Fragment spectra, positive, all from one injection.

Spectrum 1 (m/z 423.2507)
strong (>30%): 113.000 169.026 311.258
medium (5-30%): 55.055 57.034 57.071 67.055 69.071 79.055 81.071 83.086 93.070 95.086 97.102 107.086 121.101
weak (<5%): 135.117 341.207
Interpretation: C20H40O7P+; most likely C20H39O7P as [M+H]+. No structure assigned. Likely class: Glycerophospholipids. Confidence 0.98. Collision energy 27.5.
Ranked candidates for C20H39O7P [M+H]+: CCCCCCC=CCCCCCCCC(=O)OCC(O)COP(=O)(O)OC (in silico), p=0.18; none of these, p=0.82

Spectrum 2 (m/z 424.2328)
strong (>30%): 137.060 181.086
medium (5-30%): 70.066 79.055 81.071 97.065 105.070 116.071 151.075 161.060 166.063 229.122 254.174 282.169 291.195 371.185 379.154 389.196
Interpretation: C22H34NO7+; most likely C22H30O7 as [M+NH4]+. No structure assigned. Likely class: Dibenzylbutane lignans. Confidence 0.96. Collision energy 27.5.
Ranked candidates for C22H30O7 [M+NH4]+: COc1cc(CC(CO)C(CO)Cc2cc(OC)c(OC)c(OC)c2)ccc1O (in silico), p=0.20; none of these, p=0.80

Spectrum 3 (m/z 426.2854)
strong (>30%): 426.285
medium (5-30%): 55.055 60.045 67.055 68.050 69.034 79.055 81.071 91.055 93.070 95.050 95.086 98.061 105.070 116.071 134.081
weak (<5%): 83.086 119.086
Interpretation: Ion formula C23H40NO6+; adduct and structure open. Confidence 0.98. Collision energy 27.5.

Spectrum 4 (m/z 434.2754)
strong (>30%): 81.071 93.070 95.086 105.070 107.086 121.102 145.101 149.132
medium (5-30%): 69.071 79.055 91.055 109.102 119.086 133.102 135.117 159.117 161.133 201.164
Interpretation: C21H40NO8+; most likely C21H36O8 as [M+NH4]+. No structure assigned. Likely class: Prenol lipids. Confidence 0.97. Collision energy 27.5.

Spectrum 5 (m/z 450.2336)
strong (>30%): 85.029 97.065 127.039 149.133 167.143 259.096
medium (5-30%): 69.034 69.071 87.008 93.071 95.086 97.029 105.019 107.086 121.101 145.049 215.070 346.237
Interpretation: C20H36NO10+; most likely C20H32O10 as [M+NH4]+. No structure assigned. Confidence 0.95. Collision energy 27.5.

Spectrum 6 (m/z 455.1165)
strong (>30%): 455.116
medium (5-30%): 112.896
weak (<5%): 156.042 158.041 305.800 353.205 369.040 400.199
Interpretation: Unassigned. Collision energy 27.5.

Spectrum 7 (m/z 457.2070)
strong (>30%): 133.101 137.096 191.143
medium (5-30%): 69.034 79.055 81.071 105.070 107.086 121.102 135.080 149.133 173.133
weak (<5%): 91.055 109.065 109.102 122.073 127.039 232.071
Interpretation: Ion formula C22H33O10+; adduct and structure open. Likely class: Fatty Acyls. Confidence 0.98. Collision energy 27.5.

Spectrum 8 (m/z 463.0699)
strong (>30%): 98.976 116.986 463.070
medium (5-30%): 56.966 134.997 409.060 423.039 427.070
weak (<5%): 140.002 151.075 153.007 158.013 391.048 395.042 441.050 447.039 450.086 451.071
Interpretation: Unknown. Collision energy 27.5.

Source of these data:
Organism listed for the study: Rostellularia procumbens
Acquired on: Q Exactive
Project: Reference metabolome of Rostellularia procumbens, several tissues, redundant spectra removed
